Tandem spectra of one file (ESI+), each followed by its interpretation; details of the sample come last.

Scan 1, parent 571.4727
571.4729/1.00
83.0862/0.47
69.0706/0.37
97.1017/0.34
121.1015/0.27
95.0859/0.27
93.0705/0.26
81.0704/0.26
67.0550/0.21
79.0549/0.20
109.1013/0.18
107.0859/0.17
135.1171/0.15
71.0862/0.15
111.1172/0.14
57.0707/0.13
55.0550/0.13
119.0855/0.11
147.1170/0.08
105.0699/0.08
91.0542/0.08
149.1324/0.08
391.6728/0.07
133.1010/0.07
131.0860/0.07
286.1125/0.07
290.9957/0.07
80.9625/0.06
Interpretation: Ion formula C37H63O4+; adduct and structure open. Class: Glycerolipids. Estimated probability 0.99. Observed at 414 s.
Fragment ions: 55.0550: C4H7+ | 57.0707: C4H9+ | 67.0550: C5H7+ | 69.0706: C5H9+ | 71.0862: C5H11+ | 79.0549: C6H7+ | 81.0704: C6H9+ | 83.0862: C6H11+ | 91.0542: C7H7+ | 93.0705: C7H9+ | 95.0859: C7H11+ | 97.1017: C7H13+ | 105.0699: C8H9+ | 107.0859: C8H11+ | 109.1013: C8H13+ | 111.1172: C8H15+ | 119.0855: C9H11+ | 121.1015: C9H13+ | 131.0860: C10H11+ | 133.1010: C10H13+ | 135.1171: C10H15+ | 147.1170: C11H15+ | 149.1324: C11H17+ | 571.4729: C37H63O4+ precursor

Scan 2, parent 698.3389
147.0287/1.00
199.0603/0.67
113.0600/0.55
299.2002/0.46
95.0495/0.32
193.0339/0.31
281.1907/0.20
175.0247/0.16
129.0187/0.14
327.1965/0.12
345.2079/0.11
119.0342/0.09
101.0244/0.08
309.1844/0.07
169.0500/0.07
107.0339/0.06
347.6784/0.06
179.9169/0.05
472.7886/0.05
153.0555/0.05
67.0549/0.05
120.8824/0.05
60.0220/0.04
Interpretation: Ion C34H52NO14+, likely [M+NH4]+ of C34H48O14; structure open. Estimated probability 0.90. Observed at 415 s.
Fragment ions: 67.0549: C5H7+ | 95.0495: C6H7O+ | 101.0244: C4H5O3+ | 107.0339: C3H7O4+ | 113.0600: C6H9O2+ | 119.0342: C4H7O4+ | 129.0187: C5H5O4+ | 147.0287: C5H7O5+ | 153.0555: C8H9O3+ | 169.0500: C8H9O4+ | 175.0247: C6H7O6+ | 193.0339: C6H9O7+ | 199.0603: C9H11O5+ | 281.1907: C20H25O+ | 299.2002: C20H27O2+ | 309.1844: C21H25O2+ | 327.1965: C21H27O3+ | 345.2079: C21H29O4+

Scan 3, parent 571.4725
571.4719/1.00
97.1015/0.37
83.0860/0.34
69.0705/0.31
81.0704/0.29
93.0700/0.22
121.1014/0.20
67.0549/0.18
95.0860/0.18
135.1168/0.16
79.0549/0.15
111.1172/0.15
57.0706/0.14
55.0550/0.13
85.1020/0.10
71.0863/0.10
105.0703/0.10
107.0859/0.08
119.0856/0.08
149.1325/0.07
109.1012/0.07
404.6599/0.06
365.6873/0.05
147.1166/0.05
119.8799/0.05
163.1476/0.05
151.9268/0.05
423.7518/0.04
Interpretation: Ion formula C37H63O4+; adduct and structure open. Estimated probability 0.99. Observed at 416 s.
Fragment ions: 55.0550: C4H7+ | 57.0706: C4H9+ | 67.0549: C5H7+ | 69.0705: C5H9+ | 71.0863: C5H11+ | 79.0549: C6H7+ | 81.0704: C6H9+ | 83.0860: C6H11+ | 85.1020: C6H13+ | 93.0700: C7H9+ | 95.0860: C7H11+ | 97.1015: C7H13+ | 105.0703: C8H9+ | 107.0859: C8H11+ | 109.1012: C8H13+ | 111.1172: C8H15+ | 119.0856: C9H11+ | 121.1014: C9H13+ | 135.1168: C10H15+ | 147.1166: C11H15+ | 149.1325: C11H17+ | 163.1476: C12H19+ | 571.4719: C37H63O4+ precursor

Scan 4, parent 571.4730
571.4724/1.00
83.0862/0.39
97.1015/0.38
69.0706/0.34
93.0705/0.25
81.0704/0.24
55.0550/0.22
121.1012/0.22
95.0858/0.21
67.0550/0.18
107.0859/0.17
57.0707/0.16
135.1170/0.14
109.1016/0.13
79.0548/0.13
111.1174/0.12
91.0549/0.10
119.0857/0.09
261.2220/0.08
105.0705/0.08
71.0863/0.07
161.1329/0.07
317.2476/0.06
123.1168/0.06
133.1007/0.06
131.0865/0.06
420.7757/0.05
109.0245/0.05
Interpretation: Ion formula C37H63O4+; adduct and structure open. Estimated probability 0.99. Observed at 419 s.
Fragment ions: 55.0550: C4H7+ | 57.0707: C4H9+ | 67.0550: C5H7+ | 69.0706: C5H9+ | 71.0863: C5H11+ | 79.0548: C6H7+ | 81.0704: C6H9+ | 83.0862: C6H11+ | 91.0549: C7H7+ | 93.0705: C7H9+ | 95.0858: C7H11+ | 97.1015: C7H13+ | 105.0705: C8H9+ | 107.0859: C8H11+ | 109.1016: C8H13+ | 111.1174: C8H15+ | 119.0857: C9H11+ | 121.1012: C9H13+ | 123.1168: C9H15+ | 131.0865: C10H11+ | 133.1007: C10H13+ | 135.1170: C10H15+ | 161.1329: C12H17+ | 261.2220: C18H29O+ | 317.2476: C21H33O2+ | 571.4724: C37H63O4+ precursor

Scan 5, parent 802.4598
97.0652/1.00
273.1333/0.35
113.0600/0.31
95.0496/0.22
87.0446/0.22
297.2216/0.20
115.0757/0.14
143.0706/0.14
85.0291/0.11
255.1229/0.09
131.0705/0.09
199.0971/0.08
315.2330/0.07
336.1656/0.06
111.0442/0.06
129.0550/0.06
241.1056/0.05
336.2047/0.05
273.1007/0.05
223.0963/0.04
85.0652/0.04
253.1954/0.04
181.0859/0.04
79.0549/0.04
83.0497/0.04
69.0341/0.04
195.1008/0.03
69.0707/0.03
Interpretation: Ion C40H68NO15+, likely [M+NH4]+ of C40H64O15; structure open. Class: Steroids and steroid derivatives. Estimated probability 0.99. Observed at 421 s.
Fragment ions: 85.0291: C4H5O2+ | 85.0652: C5H9O+ | 87.0446: C4H7O2+ | 95.0496: C6H7O+ | 97.0652: C6H9O+ | 111.0442: C6H7O2+ | 113.0600: C6H9O2+ | 115.0757: C6H11O2+ | 129.0550: C6H9O3+ | 131.0705: C6H11O3+ | 143.0706: C7H11O3+ | 199.0971: C10H15O4+ | 223.0963: C12H15O4+ | 253.1954: C19H25+ | 255.1229: C13H19O5+ | 273.1333: C13H21O6+ | 297.2216: C21H29O+ | 315.2330: C21H31O2+ | 336.1656: C14H26NO8+

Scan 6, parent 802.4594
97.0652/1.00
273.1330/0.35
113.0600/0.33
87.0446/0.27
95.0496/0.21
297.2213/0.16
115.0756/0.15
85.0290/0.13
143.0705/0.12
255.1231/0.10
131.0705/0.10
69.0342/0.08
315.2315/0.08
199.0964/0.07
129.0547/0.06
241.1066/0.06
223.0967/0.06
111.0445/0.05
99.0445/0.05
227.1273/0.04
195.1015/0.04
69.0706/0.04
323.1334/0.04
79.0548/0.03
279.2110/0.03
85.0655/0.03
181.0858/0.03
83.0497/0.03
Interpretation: Ion C40H68NO15+, likely [M+NH4]+ of C40H64O15; structure open. Estimated probability 0.99. Observed at 422 s.
Fragment ions: 69.0342: C4H5O+ | 85.0290: C4H5O2+ | 87.0446: C4H7O2+ | 95.0496: C6H7O+ | 97.0652: C6H9O+ | 99.0445: C5H7O2+ | 111.0445: C6H7O2+ | 113.0600: C6H9O2+ | 115.0756: C6H11O2+ | 129.0547: C6H9O3+ | 131.0705: C6H11O3+ | 143.0705: C7H11O3+ | 199.0964: C10H15O4+ | 223.0967: C12H15O4+ | 241.1066: C12H17O5+ | 255.1231: C13H19O5+ | 273.1330: C13H21O6+ | 297.2213: C21H29O+ | 315.2315: C21H31O2+

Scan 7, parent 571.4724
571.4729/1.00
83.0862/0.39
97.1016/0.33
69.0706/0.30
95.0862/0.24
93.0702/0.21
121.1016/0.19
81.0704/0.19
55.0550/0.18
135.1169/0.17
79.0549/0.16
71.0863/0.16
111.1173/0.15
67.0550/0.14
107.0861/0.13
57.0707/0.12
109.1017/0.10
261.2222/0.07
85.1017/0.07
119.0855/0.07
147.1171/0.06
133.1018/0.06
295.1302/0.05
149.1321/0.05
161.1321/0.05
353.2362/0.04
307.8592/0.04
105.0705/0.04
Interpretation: Ion formula C37H63O4+; adduct and structure open. Estimated probability 0.99. Observed at 422 s.
Fragment ions: 55.0550: C4H7+ | 57.0707: C4H9+ | 67.0550: C5H7+ | 69.0706: C5H9+ | 71.0863: C5H11+ | 79.0549: C6H7+ | 81.0704: C6H9+ | 83.0862: C6H11+ | 85.1017: C6H13+ | 93.0702: C7H9+ | 95.0862: C7H11+ | 97.1016: C7H13+ | 105.0705: C8H9+ | 107.0861: C8H11+ | 109.1017: C8H13+ | 111.1173: C8H15+ | 119.0855: C9H11+ | 121.1016: C9H13+ | 133.1018: C10H13+ | 135.1169: C10H15+ | 147.1171: C11H15+ | 149.1321: C11H17+ | 161.1321: C12H17+ | 261.2222: C18H29O+ | 571.4729: C37H63O4+ precursor

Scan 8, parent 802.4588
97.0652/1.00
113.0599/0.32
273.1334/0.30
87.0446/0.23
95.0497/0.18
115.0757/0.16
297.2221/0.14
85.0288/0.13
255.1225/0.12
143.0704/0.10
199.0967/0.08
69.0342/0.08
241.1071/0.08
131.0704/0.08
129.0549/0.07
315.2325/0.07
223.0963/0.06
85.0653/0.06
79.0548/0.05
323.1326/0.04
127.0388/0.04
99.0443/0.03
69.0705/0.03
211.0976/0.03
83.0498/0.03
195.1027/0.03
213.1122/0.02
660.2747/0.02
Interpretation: Ion C40H68NO15+, likely [M+NH4]+ of C40H64O15; structure open. Class: Steroids and steroid derivatives. Estimated probability 0.99. Observed at 422 s.
Fragment ions: 69.0342: C4H5O+ | 79.0548: C6H7+ | 85.0288: C4H5O2+ | 85.0653: C5H9O+ | 87.0446: C4H7O2+ | 95.0497: C6H7O+ | 97.0652: C6H9O+ | 113.0599: C6H9O2+ | 115.0757: C6H11O2+ | 129.0549: C6H9O3+ | 131.0704: C6H11O3+ | 143.0704: C7H11O3+ | 199.0967: C10H15O4+ | 223.0963: C12H15O4+ | 241.1071: C12H17O5+ | 255.1225: C13H19O5+ | 273.1334: C13H21O6+ | 297.2221: C21H29O+ | 315.2325: C21H31O2+

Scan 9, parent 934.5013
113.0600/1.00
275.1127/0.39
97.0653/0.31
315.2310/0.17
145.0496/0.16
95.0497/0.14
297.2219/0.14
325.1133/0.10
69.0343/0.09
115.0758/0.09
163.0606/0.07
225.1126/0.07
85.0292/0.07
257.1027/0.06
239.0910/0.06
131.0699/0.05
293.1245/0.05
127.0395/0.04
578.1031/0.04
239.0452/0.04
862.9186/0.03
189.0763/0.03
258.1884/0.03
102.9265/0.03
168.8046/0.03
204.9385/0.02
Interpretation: Ion C45H76NO19+, likely [M+NH4]+ of C45H72O19; structure open. Estimated probability 0.98. Observed at 423 s.
Fragment ions: 69.0343: C4H5O+ | 85.0292: C4H5O2+ | 95.0497: C6H7O+ | 97.0653: C6H9O+ | 113.0600: C6H9O2+ | 115.0758: C6H11O2+ | 131.0699: C6H11O3+ | 163.0606: C6H11O5+ | 225.1126: C12H17O4+ | 239.0910: C12H15O5+ | 257.1027: C12H17O6+ | 275.1127: C12H19O7+ | 293.1245: C12H21O8+ | 297.2219: C21H29O+ | 315.2310: C21H31O2+ | 325.1133: C12H21O10+

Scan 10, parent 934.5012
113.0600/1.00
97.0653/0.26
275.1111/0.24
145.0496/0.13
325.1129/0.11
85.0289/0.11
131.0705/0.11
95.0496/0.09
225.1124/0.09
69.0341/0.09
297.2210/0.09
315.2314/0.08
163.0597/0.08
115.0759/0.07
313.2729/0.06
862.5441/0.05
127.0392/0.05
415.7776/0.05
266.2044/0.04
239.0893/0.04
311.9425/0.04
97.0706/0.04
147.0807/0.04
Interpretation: Ion C45H76NO19+, likely [M+NH4]+ of C45H72O19; structure open. Estimated probability 0.98. Observed at 424 s.
Fragment ions: 69.0341: C4H5O+ | 85.0289: C4H5O2+ | 95.0496: C6H7O+ | 97.0653: C6H9O+ | 113.0600: C6H9O2+ | 115.0759: C6H11O2+ | 131.0705: C6H11O3+ | 163.0597: C6H11O5+ | 225.1124: C12H17O4+ | 297.2210: C21H29O+ | 313.2729: C19H37O3+ | 315.2314: C21H31O2+ | 325.1129: C12H21O10+

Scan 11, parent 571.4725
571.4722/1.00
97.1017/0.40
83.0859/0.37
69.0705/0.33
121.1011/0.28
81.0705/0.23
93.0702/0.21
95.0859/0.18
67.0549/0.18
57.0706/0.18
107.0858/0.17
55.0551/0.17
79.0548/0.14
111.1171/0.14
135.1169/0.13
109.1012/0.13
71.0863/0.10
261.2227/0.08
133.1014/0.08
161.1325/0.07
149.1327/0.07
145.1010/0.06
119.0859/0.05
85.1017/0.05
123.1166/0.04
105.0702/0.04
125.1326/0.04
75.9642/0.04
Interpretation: Ion formula C37H63O4+; adduct and structure open. Estimated probability 0.99. Observed at 428 s.
Fragment ions: 55.0551: C4H7+ | 57.0706: C4H9+ | 67.0549: C5H7+ | 69.0705: C5H9+ | 71.0863: C5H11+ | 79.0548: C6H7+ | 81.0705: C6H9+ | 83.0859: C6H11+ | 85.1017: C6H13+ | 93.0702: C7H9+ | 95.0859: C7H11+ | 97.1017: C7H13+ | 105.0702: C8H9+ | 107.0858: C8H11+ | 109.1012: C8H13+ | 111.1171: C8H15+ | 119.0859: C9H11+ | 121.1011: C9H13+ | 123.1166: C9H15+ | 125.1326: C9H17+ | 133.1014: C10H13+ | 135.1169: C10H15+ | 145.1010: C11H13+ | 149.1327: C11H17+ | 161.1325: C12H17+ | 261.2227: C18H29O+ | 571.4722: C37H63O4+ precursor

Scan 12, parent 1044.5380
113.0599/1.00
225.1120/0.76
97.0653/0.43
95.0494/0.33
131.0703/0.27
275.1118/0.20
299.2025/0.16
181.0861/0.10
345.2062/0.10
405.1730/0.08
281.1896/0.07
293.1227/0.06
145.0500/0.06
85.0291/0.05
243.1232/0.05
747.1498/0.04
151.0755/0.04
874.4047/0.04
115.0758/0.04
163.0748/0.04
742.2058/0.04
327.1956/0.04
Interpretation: Ion C51H82NO21+, likely [M+NH4]+ of C51H78O21; structure open. Class: Organooxygen compounds. Estimated probability 0.96. Observed at 428 s.
Ranked candidates for C51H78O21 [M+NH4]+: 0.08 COC1CC(OC2CC3=CCC4C(=O)C(c5ccoc5C)CCC4C3(C)CC2O)OC(C)C1OC1CC(O)C(OC2CC(O)C(OC3CC(O)C(OC4OC(CO)C(O)C(O)C4O)C(C)O3)C(C)O2)C(C)O1 (in silico) | 0.05 COC1CC(OC2C(O)CC(OC3C(O)CC(OC4C(O)CC(OC5CC6=CCC7C(=O)C(c8ccoc8C)CCC7C6(C)CC5O)OC4C)OC3C)OC2C)OC(C)C1OC1OC(CO)C(O)C(O)C1O (in silico) | 0.87 other
Fragment ions: 85.0291: C4H5O2+ | 95.0494: C6H7O+ | 97.0653: C6H9O+ | 113.0599: C6H9O2+ | 131.0703: C6H11O3+ | 151.0755: C9H11O2+ | 181.0861: C10H13O3+ | 225.1120: C12H17O4+ | 243.1232: C12H19O5+ | 275.1118: C12H19O7+ | 281.1896: C20H25O+ | 293.1227: C12H21O8+ | 345.2062: C21H29O4+ | 874.4047: C41H64NO19+

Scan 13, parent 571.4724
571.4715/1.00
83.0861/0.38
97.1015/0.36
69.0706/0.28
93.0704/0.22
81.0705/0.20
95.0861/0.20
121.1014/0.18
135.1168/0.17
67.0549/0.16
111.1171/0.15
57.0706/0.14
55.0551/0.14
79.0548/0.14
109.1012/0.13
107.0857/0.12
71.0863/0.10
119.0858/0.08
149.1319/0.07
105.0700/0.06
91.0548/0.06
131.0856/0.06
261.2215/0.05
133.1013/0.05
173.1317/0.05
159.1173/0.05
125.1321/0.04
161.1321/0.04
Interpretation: Ion formula C37H63O4+; adduct and structure open. Class: Glycerolipids. Estimated probability 0.99. Observed at 429 s.
Fragment ions: 55.0551: C4H7+ | 57.0706: C4H9+ | 67.0549: C5H7+ | 69.0706: C5H9+ | 71.0863: C5H11+ | 79.0548: C6H7+ | 81.0705: C6H9+ | 83.0861: C6H11+ | 91.0548: C7H7+ | 93.0704: C7H9+ | 95.0861: C7H11+ | 97.1015: C7H13+ | 105.0700: C8H9+ | 107.0857: C8H11+ | 109.1012: C8H13+ | 111.1171: C8H15+ | 119.0858: C9H11+ | 121.1014: C9H13+ | 125.1321: C9H17+ | 131.0856: C10H11+ | 133.1013: C10H13+ | 135.1168: C10H15+ | 149.1319: C11H17+ | 159.1173: C12H15+ | 161.1321: C12H17+ | 173.1317: C13H17+ | 261.2215: C18H29O+ | 571.4715: C37H63O4+ precursor

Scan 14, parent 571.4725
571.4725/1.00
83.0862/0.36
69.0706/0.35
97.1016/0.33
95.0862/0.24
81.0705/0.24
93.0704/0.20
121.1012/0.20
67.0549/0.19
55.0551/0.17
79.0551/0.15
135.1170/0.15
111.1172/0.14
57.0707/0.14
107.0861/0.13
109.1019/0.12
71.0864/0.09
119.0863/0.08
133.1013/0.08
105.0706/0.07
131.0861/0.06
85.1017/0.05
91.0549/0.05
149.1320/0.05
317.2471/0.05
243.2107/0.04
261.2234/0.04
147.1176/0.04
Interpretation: Ion formula C37H63O4+; adduct and structure open. Estimated probability 0.99. Observed at 429 s.
Fragment ions: 55.0551: C4H7+ | 57.0707: C4H9+ | 67.0549: C5H7+ | 69.0706: C5H9+ | 71.0864: C5H11+ | 79.0551: C6H7+ | 81.0705: C6H9+ | 83.0862: C6H11+ | 85.1017: C6H13+ | 91.0549: C7H7+ | 93.0704: C7H9+ | 95.0862: C7H11+ | 97.1016: C7H13+ | 105.0706: C8H9+ | 107.0861: C8H11+ | 109.1019: C8H13+ | 111.1172: C8H15+ | 119.0863: C9H11+ | 121.1012: C9H13+ | 131.0861: C10H11+ | 133.1013: C10H13+ | 135.1170: C10H15+ | 147.1176: C11H15+ | 149.1320: C11H17+ | 243.2107: C18H27+ | 317.2471: C21H33O2+ | 571.4725: C37H63O4+ precursor

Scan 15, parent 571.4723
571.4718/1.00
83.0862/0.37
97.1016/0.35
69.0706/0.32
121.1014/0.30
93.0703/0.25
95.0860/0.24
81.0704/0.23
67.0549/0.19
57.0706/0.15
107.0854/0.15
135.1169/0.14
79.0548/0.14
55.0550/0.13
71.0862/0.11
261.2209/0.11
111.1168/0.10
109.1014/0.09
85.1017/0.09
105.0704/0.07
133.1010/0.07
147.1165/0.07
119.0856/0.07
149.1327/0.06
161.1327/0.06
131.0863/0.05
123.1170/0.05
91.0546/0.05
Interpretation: Ion formula C37H63O4+; adduct and structure open. Estimated probability 0.99. Observed at 431 s.
Fragment ions: 55.0550: C4H7+ | 57.0706: C4H9+ | 67.0549: C5H7+ | 69.0706: C5H9+ | 71.0862: C5H11+ | 79.0548: C6H7+ | 81.0704: C6H9+ | 83.0862: C6H11+ | 85.1017: C6H13+ | 91.0546: C7H7+ | 93.0703: C7H9+ | 95.0860: C7H11+ | 97.1016: C7H13+ | 105.0704: C8H9+ | 107.0854: C8H11+ | 109.1014: C8H13+ | 111.1168: C8H15+ | 119.0856: C9H11+ | 121.1014: C9H13+ | 123.1170: C9H15+ | 131.0863: C10H11+ | 133.1010: C10H13+ | 135.1169: C10H15+ | 147.1165: C11H15+ | 149.1327: C11H17+ | 161.1327: C12H17+ | 261.2209: C18H29O+ | 571.4718: C37H63O4+ precursor

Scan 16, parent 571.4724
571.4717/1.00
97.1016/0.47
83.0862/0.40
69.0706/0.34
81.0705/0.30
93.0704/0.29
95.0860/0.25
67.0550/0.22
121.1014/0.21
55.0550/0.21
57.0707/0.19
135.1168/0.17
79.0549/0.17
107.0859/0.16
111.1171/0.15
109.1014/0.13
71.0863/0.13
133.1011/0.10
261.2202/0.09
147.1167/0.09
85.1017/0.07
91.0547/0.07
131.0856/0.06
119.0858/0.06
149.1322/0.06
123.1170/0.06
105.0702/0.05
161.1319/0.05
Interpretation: Ion formula C37H63O4+; adduct and structure open. Estimated probability 0.99. Observed at 432 s.
Fragment ions: 55.0550: C4H7+ | 57.0707: C4H9+ | 67.0550: C5H7+ | 69.0706: C5H9+ | 71.0863: C5H11+ | 79.0549: C6H7+ | 81.0705: C6H9+ | 83.0862: C6H11+ | 85.1017: C6H13+ | 91.0547: C7H7+ | 93.0704: C7H9+ | 95.0860: C7H11+ | 97.1016: C7H13+ | 105.0702: C8H9+ | 107.0859: C8H11+ | 109.1014: C8H13+ | 111.1171: C8H15+ | 119.0858: C9H11+ | 121.1014: C9H13+ | 123.1170: C9H15+ | 131.0856: C10H11+ | 133.1011: C10H13+ | 135.1168: C10H15+ | 147.1167: C11H15+ | 149.1322: C11H17+ | 161.1319: C12H17+ | 261.2202: C18H29O+ | 571.4717: C37H63O4+ precursor

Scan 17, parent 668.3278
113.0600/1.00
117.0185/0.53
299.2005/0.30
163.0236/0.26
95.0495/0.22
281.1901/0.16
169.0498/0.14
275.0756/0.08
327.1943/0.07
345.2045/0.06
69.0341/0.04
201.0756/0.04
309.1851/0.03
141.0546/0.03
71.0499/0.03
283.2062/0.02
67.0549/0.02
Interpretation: Ion C33H50NO13+, likely [M+NH4]+ of C33H46O13; structure open. Estimated probability 0.94. Observed at 432 s.
Fragment ions: 69.0341: C4H5O+ | 95.0495: C6H7O+ | 113.0600: C6H9O2+ | 117.0185: C4H5O4+ | 163.0236: C5H7O6+ | 169.0498: C8H9O4+ | 275.0756: C11H15O8+ | 281.1901: C20H25O+ | 299.2005: C20H27O2+ | 327.1943: C21H27O3+

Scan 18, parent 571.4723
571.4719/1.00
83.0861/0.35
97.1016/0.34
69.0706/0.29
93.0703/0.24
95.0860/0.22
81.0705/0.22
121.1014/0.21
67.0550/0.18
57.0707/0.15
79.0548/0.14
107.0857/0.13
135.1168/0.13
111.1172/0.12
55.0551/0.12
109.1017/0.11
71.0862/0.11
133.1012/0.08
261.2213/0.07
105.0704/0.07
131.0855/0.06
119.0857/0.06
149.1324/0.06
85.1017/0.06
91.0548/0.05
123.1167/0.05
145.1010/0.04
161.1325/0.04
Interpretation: Ion formula C37H63O4+; adduct and structure open. Class: Glycerolipids. Estimated probability 0.99. Observed at 433 s.
Fragment ions: 55.0551: C4H7+ | 57.0707: C4H9+ | 67.0550: C5H7+ | 69.0706: C5H9+ | 71.0862: C5H11+ | 79.0548: C6H7+ | 81.0705: C6H9+ | 83.0861: C6H11+ | 85.1017: C6H13+ | 91.0548: C7H7+ | 93.0703: C7H9+ | 95.0860: C7H11+ | 97.1016: C7H13+ | 105.0704: C8H9+ | 107.0857: C8H11+ | 109.1017: C8H13+ | 111.1172: C8H15+ | 119.0857: C9H11+ | 121.1014: C9H13+ | 123.1167: C9H15+ | 131.0855: C10H11+ | 133.1012: C10H13+ | 135.1168: C10H15+ | 145.1010: C11H13+ | 149.1324: C11H17+ | 161.1325: C12H17+ | 261.2213: C18H29O+ | 571.4719: C37H63O4+ precursor

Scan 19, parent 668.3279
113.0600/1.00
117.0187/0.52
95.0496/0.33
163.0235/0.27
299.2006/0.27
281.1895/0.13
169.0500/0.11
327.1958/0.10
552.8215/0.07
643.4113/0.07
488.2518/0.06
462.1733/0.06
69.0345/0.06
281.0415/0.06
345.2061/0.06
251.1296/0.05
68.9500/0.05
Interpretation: Ion C33H50NO13+, likely [M+NH4]+ of C33H46O13; structure open. Estimated probability 0.93. Observed at 433 s.
Fragment ions: 69.0345: C4H5O+ | 95.0496: C6H7O+ | 113.0600: C6H9O2+ | 117.0187: C4H5O4+ | 163.0235: C5H7O6+ | 169.0500: C8H9O4+ | 281.1895: C20H25O+ | 299.2006: C20H27O2+ | 327.1958: C21H27O3+ | 345.2061: C21H29O4+ | 488.2518: C23H38NO10+

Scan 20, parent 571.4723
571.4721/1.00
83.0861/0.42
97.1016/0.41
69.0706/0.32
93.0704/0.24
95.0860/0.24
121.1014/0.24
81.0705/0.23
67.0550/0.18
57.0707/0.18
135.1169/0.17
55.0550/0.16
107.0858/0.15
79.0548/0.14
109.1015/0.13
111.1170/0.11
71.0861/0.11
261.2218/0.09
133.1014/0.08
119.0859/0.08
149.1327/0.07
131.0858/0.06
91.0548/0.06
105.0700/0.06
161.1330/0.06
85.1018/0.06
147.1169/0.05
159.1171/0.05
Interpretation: Ion formula C37H63O4+; adduct and structure open. Estimated probability 0.99. Observed at 434 s.
Fragment ions: 55.0550: C4H7+ | 57.0707: C4H9+ | 67.0550: C5H7+ | 69.0706: C5H9+ | 71.0861: C5H11+ | 79.0548: C6H7+ | 81.0705: C6H9+ | 83.0861: C6H11+ | 85.1018: C6H13+ | 91.0548: C7H7+ | 93.0704: C7H9+ | 95.0860: C7H11+ | 97.1016: C7H13+ | 105.0700: C8H9+ | 107.0858: C8H11+ | 109.1015: C8H13+ | 111.1170: C8H15+ | 119.0859: C9H11+ | 121.1014: C9H13+ | 131.0858: C10H11+ | 133.1014: C10H13+ | 135.1169: C10H15+ | 147.1169: C11H15+ | 149.1327: C11H17+ | 159.1171: C12H15+ | 161.1330: C12H17+ | 261.2218: C18H29O+ | 571.4721: C37H63O4+ precursor

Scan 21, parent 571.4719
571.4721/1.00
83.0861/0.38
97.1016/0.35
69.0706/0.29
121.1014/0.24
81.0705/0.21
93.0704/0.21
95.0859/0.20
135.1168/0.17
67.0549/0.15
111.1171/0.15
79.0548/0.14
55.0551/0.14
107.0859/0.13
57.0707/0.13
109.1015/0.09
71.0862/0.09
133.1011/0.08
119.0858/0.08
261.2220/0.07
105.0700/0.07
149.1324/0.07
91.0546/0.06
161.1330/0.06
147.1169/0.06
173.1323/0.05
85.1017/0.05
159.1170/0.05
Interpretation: Ion formula C37H63O4+; adduct and structure open. Estimated probability 0.99. Observed at 436 s.
Fragment ions: 55.0551: C4H7+ | 57.0707: C4H9+ | 67.0549: C5H7+ | 69.0706: C5H9+ | 71.0862: C5H11+ | 79.0548: C6H7+ | 81.0705: C6H9+ | 83.0861: C6H11+ | 85.1017: C6H13+ | 91.0546: C7H7+ | 93.0704: C7H9+ | 95.0859: C7H11+ | 97.1016: C7H13+ | 105.0700: C8H9+ | 107.0859: C8H11+ | 109.1015: C8H13+ | 111.1171: C8H15+ | 119.0858: C9H11+ | 121.1014: C9H13+ | 133.1011: C10H13+ | 135.1168: C10H15+ | 147.1169: C11H15+ | 149.1324: C11H17+ | 159.1170: C12H15+ | 161.1330: C12H17+ | 173.1323: C13H17+ | 261.2220: C18H29O+ | 571.4721: C37H63O4+ precursor

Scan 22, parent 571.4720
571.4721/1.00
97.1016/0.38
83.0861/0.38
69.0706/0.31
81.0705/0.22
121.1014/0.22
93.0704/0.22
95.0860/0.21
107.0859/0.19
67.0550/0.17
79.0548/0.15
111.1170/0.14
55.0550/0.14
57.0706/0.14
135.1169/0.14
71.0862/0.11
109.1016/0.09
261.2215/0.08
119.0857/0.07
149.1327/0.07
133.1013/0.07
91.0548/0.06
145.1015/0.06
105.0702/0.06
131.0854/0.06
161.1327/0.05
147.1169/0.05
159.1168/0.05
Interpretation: Ion formula C37H63O4+; adduct and structure open. Class: Glycerolipids. Estimated probability 0.99. Observed at 437 s.
Fragment ions: 55.0550: C4H7+ | 57.0706: C4H9+ | 67.0550: C5H7+ | 69.0706: C5H9+ | 71.0862: C5H11+ | 79.0548: C6H7+ | 81.0705: C6H9+ | 83.0861: C6H11+ | 91.0548: C7H7+ | 93.0704: C7H9+ | 95.0860: C7H11+ | 97.1016: C7H13+ | 105.0702: C8H9+ | 107.0859: C8H11+ | 109.1016: C8H13+ | 111.1170: C8H15+ | 119.0857: C9H11+ | 121.1014: C9H13+ | 131.0854: C10H11+ | 133.1013: C10H13+ | 135.1169: C10H15+ | 145.1015: C11H13+ | 147.1169: C11H15+ | 149.1327: C11H17+ | 159.1168: C12H15+ | 161.1327: C12H17+ | 261.2215: C18H29O+ | 571.4721: C37H63O4+ precursor

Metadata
Organism: Huernia zebrina
Instrument: Orbitrap Fusion
Material: leaf
Setting: botanical garden, adult live plants
Data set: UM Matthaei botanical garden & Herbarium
